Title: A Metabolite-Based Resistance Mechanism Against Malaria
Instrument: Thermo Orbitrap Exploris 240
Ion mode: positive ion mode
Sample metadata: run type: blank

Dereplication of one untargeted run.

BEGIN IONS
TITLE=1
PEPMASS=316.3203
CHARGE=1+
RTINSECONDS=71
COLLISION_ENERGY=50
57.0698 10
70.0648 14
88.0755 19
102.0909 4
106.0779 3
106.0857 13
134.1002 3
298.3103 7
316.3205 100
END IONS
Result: Composition C19H42NO2+; not identified further.
Peak formulas, by exact mass: 57.0698 = C4H9+ | 298.3103 = C19H40NO+ loss of H2O | 316.3205 = C19H42NO2+ precursor

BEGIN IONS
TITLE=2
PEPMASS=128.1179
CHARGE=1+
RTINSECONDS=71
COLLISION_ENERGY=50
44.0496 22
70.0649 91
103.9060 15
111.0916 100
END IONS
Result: Composition C6H14N3+; not identified further.
Peak formulas, by exact mass: 44.0496 = C2H6N+ loss of C4H8N2 | 70.0649 = C4H8N+ loss of C2H6N2 | 111.0916 = C6H11N2+ loss of NH3

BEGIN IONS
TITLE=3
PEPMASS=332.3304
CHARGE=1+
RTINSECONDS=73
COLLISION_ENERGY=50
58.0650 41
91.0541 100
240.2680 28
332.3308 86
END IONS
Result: Benzyl-dimethyl-tetradecylammonium, CCCCCCCCCCCCCC[N+](C)(C)Cc1ccccc1 or a close isomer (C23H42N, [M]+). Class: Benzene and substituted derivatives.
Structure candidates for C23H42N [M]+, most likely first: Benzyl-dimethyl-tetradecylammonium, CCCCCCCCCCCCCC[N+](C)(C)Cc1ccccc1, p=97% | none of these, p=3%
Peak formulas, by exact mass: 58.0650 = C3H8N+ | 91.0541 = C7H7+ | 240.2680 = C16H34N+ loss of C7H8 | 332.3308 = C23H42N+ precursor

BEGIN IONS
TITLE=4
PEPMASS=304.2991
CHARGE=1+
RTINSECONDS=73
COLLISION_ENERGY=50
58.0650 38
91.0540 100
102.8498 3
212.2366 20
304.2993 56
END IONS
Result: Composition C21H38N+; not identified further. Class: Benzene and substituted derivatives.
Peak formulas, by exact mass: 58.0650 = C3H8N+ | 91.0540 = C7H7+ | 212.2366 = C14H30N+ loss of C7H8 | 304.2993 = C21H38N+ precursor

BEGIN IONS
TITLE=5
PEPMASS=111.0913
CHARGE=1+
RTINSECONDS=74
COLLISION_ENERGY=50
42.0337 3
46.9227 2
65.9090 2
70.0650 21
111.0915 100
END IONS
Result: Composition C6H11N2+; not identified further.
Peak formulas, by exact mass: 42.0337 = C2H4N+ loss of C4H7N | 70.0650 = C4H8N+ loss of C2H3N | 111.0915 = C6H11N2+ precursor

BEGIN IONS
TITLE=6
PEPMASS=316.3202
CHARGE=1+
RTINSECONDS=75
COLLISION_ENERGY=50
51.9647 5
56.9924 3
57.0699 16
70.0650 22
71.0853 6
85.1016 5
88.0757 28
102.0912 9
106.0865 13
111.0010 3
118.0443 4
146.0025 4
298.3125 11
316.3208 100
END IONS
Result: Composition C19H42NO2+; not identified further.
Peak formulas, by exact mass: 57.0699 = C4H9+ | 71.0853 = C5H11+ | 85.1016 = C6H13+ | 316.3208 = C19H42NO2+ precursor

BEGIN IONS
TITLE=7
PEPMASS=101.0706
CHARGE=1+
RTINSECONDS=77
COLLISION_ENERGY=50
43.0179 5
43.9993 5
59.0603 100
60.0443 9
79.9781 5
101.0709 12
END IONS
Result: Ion C4H9N2O+, likely [M+H]+ of C4H8N2O; structure open.
Peak formulas, by exact mass: 43.0179 = C2H3O+ loss of C2H6N2 | 59.0603 = C2H7N2+ loss of C2H2O | 60.0443 = C2H6NO+ loss of C2H3N | 101.0709 = C4H9N2O+ precursor

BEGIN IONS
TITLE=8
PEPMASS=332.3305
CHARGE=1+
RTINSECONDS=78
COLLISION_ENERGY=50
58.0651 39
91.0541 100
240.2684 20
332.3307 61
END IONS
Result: Benzyl-dimethyl-tetradecylammonium, CCCCCCCCCCCCCC[N+](C)(C)Cc1ccccc1 or a close isomer (C23H42N, [M]+).
Structure candidates for C23H42N [M]+, most likely first: Benzyl-dimethyl-tetradecylammonium, CCCCCCCCCCCCCC[N+](C)(C)Cc1ccccc1, p=97% | none of these, p=3%
Peak formulas, by exact mass: 58.0651 = C3H8N+ | 91.0541 = C7H7+ | 240.2684 = C16H34N+ loss of C7H8 | 332.3307 = C23H42N+ precursor

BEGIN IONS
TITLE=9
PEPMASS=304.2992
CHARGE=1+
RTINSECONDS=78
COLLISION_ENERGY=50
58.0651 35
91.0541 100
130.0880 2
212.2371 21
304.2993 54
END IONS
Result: Benzododecinium, CCCCCCCCCCCC[N+](C)(C)Cc1ccccc1 or a close isomer (C21H38N, [M]+). Class: Benzene and substituted derivatives.
Structure candidates for C21H38N [M]+, most likely first: Benzododecinium, CCCCCCCCCCCC[N+](C)(C)Cc1ccccc1, p=97% | none of these, p=3%
Peak formulas, by exact mass: 58.0651 = C3H8N+ | 91.0541 = C7H7+ | 212.2371 = C14H30N+ loss of C7H8 | 304.2993 = C21H38N+ precursor

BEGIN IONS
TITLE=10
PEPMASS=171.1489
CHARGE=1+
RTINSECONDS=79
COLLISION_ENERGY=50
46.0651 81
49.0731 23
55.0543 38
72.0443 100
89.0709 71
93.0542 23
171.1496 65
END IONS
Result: Best structure, with high confidence: 3-Cyclohexyl-1,1-dimethylurea, CN(C)C(=O)NC1CCCCC1 (C9H18N2O, [M+H]+). Class: Organic carbonic acids and derivatives.
Structure candidates for C9H18N2O [M+H]+, most likely first: 3-Cyclohexyl-1,1-dimethylurea, CN(C)C(=O)NC1CCCCC1, p=90% | none of these, p=10%
Peak formulas, by exact mass: 46.0651 = C2H8N+ loss of C7H11NO | 55.0543 = C4H7+ loss of C5H12N2O | 72.0443 = C3H6NO+ loss of C6H13N | 89.0709 = C3H9N2O+ loss of C6H10 | 171.1496 = C9H19N2O+ precursor

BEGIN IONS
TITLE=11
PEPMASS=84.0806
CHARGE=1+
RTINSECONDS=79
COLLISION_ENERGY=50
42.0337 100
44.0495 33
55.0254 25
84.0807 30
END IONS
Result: Composition C5H10N+; not identified further. May be an in-source fragment.
Peak formulas, by exact mass: 42.0337 = C2H4N+ loss of C3H6 | 44.0495 = C2H6N+ loss of C3H4 | 84.0807 = C5H10N+ precursor

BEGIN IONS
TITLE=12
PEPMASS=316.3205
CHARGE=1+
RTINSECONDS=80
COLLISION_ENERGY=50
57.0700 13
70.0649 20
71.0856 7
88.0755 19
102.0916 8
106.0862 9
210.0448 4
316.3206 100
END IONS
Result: Composition C19H42NO2+; not identified further.
Peak formulas, by exact mass: 57.0700 = C4H9+ | 71.0856 = C5H11+ | 316.3206 = C19H42NO2+ precursor

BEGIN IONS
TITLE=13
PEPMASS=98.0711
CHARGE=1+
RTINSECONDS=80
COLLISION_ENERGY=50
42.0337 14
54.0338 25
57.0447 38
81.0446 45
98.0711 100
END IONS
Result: Composition C4H8N3+; not identified further.
Peak formulas, by exact mass: 42.0337 = C2H4N+ loss of C2H4N2 | 54.0338 = C3H4N+ loss of CH4N2 | 57.0447 = C2H5N2+ loss of C2H3N | 81.0446 = C4H5N2+ loss of NH3 | 98.0711 = C4H8N3+ precursor

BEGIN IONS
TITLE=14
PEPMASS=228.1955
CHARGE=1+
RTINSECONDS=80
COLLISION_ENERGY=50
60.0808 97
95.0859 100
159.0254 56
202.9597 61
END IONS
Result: Composition C13H26NO2+; not identified further.
Peak formulas, by exact mass: 60.0808 = C3H10N+ loss of C10H16O2 | 95.0859 = C7H11+ loss of C6H15NO2

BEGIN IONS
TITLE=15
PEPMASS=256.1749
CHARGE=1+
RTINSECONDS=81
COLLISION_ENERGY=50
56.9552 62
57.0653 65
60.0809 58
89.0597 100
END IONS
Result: Composition C10H26NO6+; not identified further. This ion alone may not settle the call.
Peak formulas, by exact mass: 89.0597 = C4H9O2+ loss of C6H17NO4

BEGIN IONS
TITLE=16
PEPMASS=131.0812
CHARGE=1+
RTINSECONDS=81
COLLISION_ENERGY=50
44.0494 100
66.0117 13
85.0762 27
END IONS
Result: Composition C5H11N2O2+; not identified further. Class: Carboxylic acids and derivatives.
Structure candidates for C5H10N2O2 [M+H]+, most likely first: piperazine-2-carboxylic acid, O=C(O)C1CNCCN1, p=13% | Cucurbitin, NC1(C(=O)O)CCNC1, p=8% | NC1CNC(C(=O)O)C1, p=3% | none of these, p=76%
Peak formulas, by exact mass: 44.0494 = C2H6N+ loss of C3H5NO2 | 85.0762 = C4H9N2+ loss of CH2O2

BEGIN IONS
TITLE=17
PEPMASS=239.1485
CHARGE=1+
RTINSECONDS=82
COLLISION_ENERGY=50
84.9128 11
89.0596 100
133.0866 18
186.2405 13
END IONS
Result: Ion C10H23O6+, likely [M+H]+ of C10H22O6; structure open.
Structure candidates for C10H22O6 [M+H]+, most likely first: pentaethylene glycol, OCCOCCOCCOCCOCCO, p=37% | none of these, p=63%
Peak formulas, by exact mass: 89.0596 = C4H9O2+ loss of C6H14O4 | 133.0866 = C6H13O3+ loss of C4H10O3

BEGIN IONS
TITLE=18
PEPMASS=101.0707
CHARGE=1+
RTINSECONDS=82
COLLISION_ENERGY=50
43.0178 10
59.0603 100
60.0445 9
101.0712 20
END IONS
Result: Ion C4H9N2O+, likely [M+H]+ of C4H8N2O; structure open.
Peak formulas, by exact mass: 43.0178 = C2H3O+ loss of C2H6N2 | 59.0603 = C2H7N2+ loss of C2H2O | 60.0445 = C2H6NO+ loss of C2H3N | 101.0712 = C4H9N2O+ precursor
